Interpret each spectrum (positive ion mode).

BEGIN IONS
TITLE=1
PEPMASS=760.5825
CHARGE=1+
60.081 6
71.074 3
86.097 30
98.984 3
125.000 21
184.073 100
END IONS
Level 3: PC 34:1 | C42H82NO8P | [M+H]+. RT = 318 s.
Fragment ions: 184.073 C5H15NO4P+; 125.000 C2H6O4P+; 86.097 C5H12N+; 60.081 C3H10N+

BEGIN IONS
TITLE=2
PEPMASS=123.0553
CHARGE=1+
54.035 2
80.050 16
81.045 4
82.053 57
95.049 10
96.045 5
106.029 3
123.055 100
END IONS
Nicotinamide, NC(=O)c1cccnc1; C6H6N2O, [M+H]+. No standard was run. (p = 0.90). RT = 318 s.
Ranked candidates for C6H6N2O [M+H]+: 0.90 Nicotinamide, NC(=O)c1cccnc1; 0.10 other
Fragment ions: 123.055 precursor; 106.029 C6H4NO+ (NH3 lost); 96.045 C5H6NO+ (HCN lost); 81.045 C4H5N2+ (C2H2O lost); 80.050 C5H6N+ (HNCO lost)

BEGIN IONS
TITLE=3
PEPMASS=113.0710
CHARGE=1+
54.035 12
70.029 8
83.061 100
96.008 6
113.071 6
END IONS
Composition C5H9N2O+; not identified further. (p = 0.99). RT = 319 s.
Fragment ions: 113.071 precursor; 83.061 C4H7N2+ (CH2O lost); 70.029 C3H4NO+ (C2H5N lost); 54.035 C3H4N+ (C2H5NO lost)

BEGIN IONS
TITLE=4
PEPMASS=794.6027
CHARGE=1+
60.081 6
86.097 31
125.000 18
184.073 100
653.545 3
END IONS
Level 3: PC O-38:5 | C46H84NO7P | [M+H]+. RT = 319 s.
Fragment ions: 184.073 C5H15NO4P+; 125.000 C2H6O4P+; 86.097 C5H12N+; 60.081 C3H10N+

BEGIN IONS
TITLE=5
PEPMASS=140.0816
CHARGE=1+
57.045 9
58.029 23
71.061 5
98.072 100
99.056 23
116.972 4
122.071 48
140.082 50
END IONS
Composition C6H10N3O+; not identified further. Likely class: Organonitrogen compounds. (p = 1.00). RT = 319 s.
Fragment ions: 140.082 precursor; 122.071 C6H8N3+ (H2O lost); 99.056 C4H7N2O+ (C2H3N lost); 98.072 C4H8N3+ (C2H2O lost); 71.061 C3H7N2+ (C3H3NO lost); 58.029 C2H4NO+ (C4H6N2 lost); 57.045 C2H5N2+ (C4H5NO lost)

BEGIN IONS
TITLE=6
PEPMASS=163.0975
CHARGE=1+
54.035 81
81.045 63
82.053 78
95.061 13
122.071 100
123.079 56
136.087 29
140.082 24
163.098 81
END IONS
Composition C8H11N4+; not identified further. (p = 1.00). RT = 320 s.
Fragment ions: 163.098 precursor; 136.087 C7H10N3+ (HCN lost); 123.079 C6H9N3+•; 122.071 C6H8N3+ (C2H3N lost); 95.061 C5H7N2+ (C3H4N2 lost); 81.045 C4H5N2+ (C4H6N2 lost); 54.035 C3H4N+ (C5H7N3 lost)

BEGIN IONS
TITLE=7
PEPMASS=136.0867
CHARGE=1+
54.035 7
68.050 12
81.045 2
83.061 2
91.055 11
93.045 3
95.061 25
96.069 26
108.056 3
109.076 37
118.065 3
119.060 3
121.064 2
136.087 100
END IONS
Composition C7H10N3+; not identified further. (p = 1.00). RT = 320 s.
Fragment ions: 136.087 precursor; 119.060 C7H7N2+ (NH3 lost); 109.076 C6H9N2+ (HCN lost); 108.056 C5H6N3+ (C2H4 lost); 95.061 C5H7N2+ (C2H3N lost); 93.045 C5H5N2+ (C2H5N lost); 83.061 C4H7N2+ (C3H3N lost); 81.045 C4H5N2+ (C3H5N lost); 68.050 C4H6N+ (C3H4N2 lost); 54.035 C3H4N+ (C4H6N2 lost)

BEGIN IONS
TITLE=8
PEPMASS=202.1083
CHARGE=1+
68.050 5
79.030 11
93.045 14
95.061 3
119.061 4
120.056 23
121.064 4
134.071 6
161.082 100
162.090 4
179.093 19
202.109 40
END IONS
Composition C10H12N5+; not identified further. (p = 0.99). RT = 321 s.
Fragment ions: 202.109 precursor; 161.082 C8H9N4+ (C2H3N lost); 134.071 C7H8N3+ (C3H4N2 lost); 120.056 C6H6N3+ (C4H6N2 lost); 93.045 C5H5N2+ (C5H7N3 lost); 79.030 C4H3N2+ (C6H9N3 lost); 68.050 C4H6N+ (C6H6N4 lost)

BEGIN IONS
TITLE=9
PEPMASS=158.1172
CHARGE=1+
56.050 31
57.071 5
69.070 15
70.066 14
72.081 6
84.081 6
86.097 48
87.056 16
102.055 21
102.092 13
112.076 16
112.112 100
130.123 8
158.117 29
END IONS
C8H16NO2+; most likely C8H15NO2 as [M+H]+. No structure assigned. (p = 0.87). RT = 321 s.
Ranked candidates for C8H15NO2 [M+H]+: 0.13 2-(ethenylamino)-4-methylpentanoic acid, C=CNC(CC(C)C)C(=O)O; 0.04 2-methyl-4-(2-methylpropyl)-1,3-oxazolidin-5-one, CC(C)CC1NC(C)OC1=O; 0.83 other
Fragment ions: 158.117 precursor; 130.123 C7H16NO+ (CO lost); 112.112 C7H14N+ (CH2O2 lost); 112.076 C6H10NO+ (C2H6O lost); 102.092 C5H12NO+ (C3H4O lost); 102.055 C4H8NO2+ (C4H8 lost); 86.097 C5H12N+ (C3H4O2 lost); 84.081 C5H10N+ (C3H6O2 lost); 72.081 C4H10N+ (C4H6O2 lost); 70.066 C4H8N+ (C4H8O2 lost); 69.070 C5H9+ (C3H7NO2 lost); 57.071 C4H9+ (C4H7NO2 lost); 56.050 C3H6N+ (C5H10O2 lost)

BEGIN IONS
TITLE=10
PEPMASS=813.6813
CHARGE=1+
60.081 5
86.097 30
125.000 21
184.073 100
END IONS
Lipid: SM 42:2;O2 (C47H93N2O6P, [M+H]+). Only the total of carbons and double bonds is known. RT = 321 s.
Fragment ions: 184.073 C5H15NO4P+; 125.000 C2H6O4P+; 86.097 C5H12N+; 60.081 C3H10N+

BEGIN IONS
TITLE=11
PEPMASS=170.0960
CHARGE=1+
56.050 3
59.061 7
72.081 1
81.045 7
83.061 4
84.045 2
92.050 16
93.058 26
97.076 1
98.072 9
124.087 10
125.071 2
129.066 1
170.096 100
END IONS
Composition C12H12N+; not identified further. (p = 1.00). RT = 322 s.
Fragment ions: 170.096 precursor; 93.058 C6H7N+•; 92.050 C6H6N+ (C6H6 lost); 56.050 C3H6N+ (C9H6 lost)

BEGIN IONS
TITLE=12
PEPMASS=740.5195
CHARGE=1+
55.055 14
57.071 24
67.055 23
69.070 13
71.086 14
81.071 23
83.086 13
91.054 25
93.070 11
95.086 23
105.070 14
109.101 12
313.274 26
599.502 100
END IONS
Composition C41H75NO8P+; not identified further. (p = 1.00). RT = 322 s.
Fragment ions: 599.502 C39H67O4+ (C2H8NO4P lost); 313.274 C19H37O3+; 109.101 C8H13+; 105.070 C8H9+; 95.086 C7H11+; 93.070 C7H9+; 91.054 C7H7+; 83.086 C6H11+; 81.071 C6H9+; 71.086 C5H11+; 69.070 C5H9+; 67.055 C5H7+; 57.071 C4H9+; 55.055 C4H7+

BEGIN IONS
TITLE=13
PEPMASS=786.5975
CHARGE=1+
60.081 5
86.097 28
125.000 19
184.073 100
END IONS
PC 36:2, C44H84NO8P, [M+H]+; phosphatidylcholine by its class-specific fragments. RT = 323 s.
Fragment ions: 184.073 C5H15NO4P+; 125.000 C2H6O4P+; 86.097 C5H12N+; 60.081 C3H10N+

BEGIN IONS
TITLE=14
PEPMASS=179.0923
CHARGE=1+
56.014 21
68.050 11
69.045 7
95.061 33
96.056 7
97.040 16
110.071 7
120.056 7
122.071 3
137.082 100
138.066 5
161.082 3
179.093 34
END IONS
Composition C8H11N4O+; not identified further. Likely class: Azoles. (p = 1.00). RT = 323 s.
Fragment ions: 179.093 precursor; 138.066 C6H8N3O+ (C2H3N lost); 137.082 C6H9N4+ (C2H2O lost); 120.056 C6H6N3+ (C2H5NO lost); 110.071 C5H8N3+ (C3H3NO lost); 97.040 C4H5N2O+ (C4H6N2 lost); 96.056 C4H6N3+ (C4H5NO lost); 95.061 C5H7N2+ (C3H4N2O lost); 69.045 C3H5N2+ (C5H6N2O lost); 68.050 C4H6N+ (C4H5N3O lost); 56.014 C2H2NO+ (C6H9N3 lost)

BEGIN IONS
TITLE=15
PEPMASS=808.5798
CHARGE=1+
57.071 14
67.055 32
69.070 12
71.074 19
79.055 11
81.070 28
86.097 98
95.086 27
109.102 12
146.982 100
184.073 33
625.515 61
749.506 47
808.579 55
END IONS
C44H84NO8P, [M+Na]+: PC 36:2 or an isomer (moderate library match). RT = 323 s.
Fragment ions: 808.579 precursor; 146.982 C2H5NaO4P+; 109.102 C8H13+; 95.086 C7H11+; 86.097 C5H12N+; 81.070 C6H9+; 79.055 C6H7+

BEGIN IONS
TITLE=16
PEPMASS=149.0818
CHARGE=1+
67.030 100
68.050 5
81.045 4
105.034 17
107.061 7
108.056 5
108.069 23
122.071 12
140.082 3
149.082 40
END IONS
Composition C7H9N4+; not identified further. (p = 1.00). RT = 324 s.
Fragment ions: 149.082 precursor; 122.071 C6H8N3+ (HCN lost); 108.069 C6H8N2+•; 108.056 C5H6N3+ (C2H3N lost); 107.061 C6H7N2+ (CH2N2 lost); 68.050 C4H6N+ (C3H3N3 lost); 67.030 C3H3N2+ (C4H6N2 lost)

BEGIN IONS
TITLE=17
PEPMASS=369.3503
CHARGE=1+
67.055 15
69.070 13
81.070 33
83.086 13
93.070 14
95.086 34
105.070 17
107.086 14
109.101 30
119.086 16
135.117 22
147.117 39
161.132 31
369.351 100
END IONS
Composition C27H45+; not identified further. (p = 1.00). RT = 324 s.
Fragment ions: 369.351 precursor; 161.132 C12H17+; 147.117 C11H15+; 135.117 C10H15+; 119.086 C9H11+; 109.101 C8H13+; 107.086 C8H11+; 105.070 C8H9+; 95.086 C7H11+; 93.070 C7H9+; 83.086 C6H11+; 81.070 C6H9+; 69.070 C5H9+; 67.055 C5H7+

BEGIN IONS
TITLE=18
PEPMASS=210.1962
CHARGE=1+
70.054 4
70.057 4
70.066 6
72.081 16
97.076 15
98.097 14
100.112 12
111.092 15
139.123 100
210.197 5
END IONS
Composition C12H24N3+; not identified further. (p = 0.98). RT = 325 s.
Fragment ions: 210.197 precursor; 139.123 C8H15N2+ (C4H9N lost); 111.092 C6H11N2+ (C6H13N lost); 100.112 C6H14N+ (C6H10N2 lost); 98.097 C6H12N+ (C6H12N2 lost); 97.076 C5H9N2+ (C7H15N lost); 72.081 C4H10N+ (C8H14N2 lost); 70.066 C4H8N+ (C8H16N2 lost)

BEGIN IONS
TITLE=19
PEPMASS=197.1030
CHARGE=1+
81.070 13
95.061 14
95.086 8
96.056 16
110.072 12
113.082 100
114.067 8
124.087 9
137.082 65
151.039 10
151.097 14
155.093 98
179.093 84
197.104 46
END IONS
C8H13N4O2+; most likely C8H12N4O2 as [M+H]+. No structure assigned. (p = 0.96). RT = 326 s.
Fragment ions: 197.104 precursor; 179.093 C8H11N4O+ (H2O lost); 155.093 C6H11N4O+ (C2H2O lost); 151.097 C7H11N4+ (CH2O2 lost); 151.039 C6H5N3O2+•; 137.082 C6H9N4+ (C2H4O2 lost); 124.087 C6H10N3+ (C2H3NO2 lost); 114.067 C4H8N3O+ (C4H5NO lost); 113.082 C4H9N4+ (C4H4O2 lost); 110.072 C5H8N3+ (C3H5NO2 lost); 96.056 C4H6N3+ (C4H7NO2 lost); 95.061 C5H7N2+ (C3H6N2O2 lost); 81.070 C6H9+ (C2H4N4O2 lost)

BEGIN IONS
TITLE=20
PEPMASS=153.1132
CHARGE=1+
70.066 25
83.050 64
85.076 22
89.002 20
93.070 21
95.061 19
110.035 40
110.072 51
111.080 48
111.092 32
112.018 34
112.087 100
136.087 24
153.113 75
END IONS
Composition C7H13N4+; not identified further. (p = 0.94). RT = 326 s.
Fragment ions: 153.113 precursor; 136.087 C7H10N3+ (NH3 lost); 112.087 C5H10N3+ (C2H3N lost); 111.092 C6H11N2+ (CH2N2 lost); 110.072 C5H8N3+ (C2H5N lost); 95.061 C5H7N2+ (C2H6N2 lost); 85.076 C4H9N2+ (C3H4N2 lost); 70.066 C4H8N+ (C3H5N3 lost)

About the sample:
Organism or sample type: Golden Syrian hamster
Mass spectrometer: Q Exactive Plus
Health: infected with Leishmania donovani
Material: spleen
Method: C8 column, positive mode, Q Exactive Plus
Treatment: no antibiotics
Study: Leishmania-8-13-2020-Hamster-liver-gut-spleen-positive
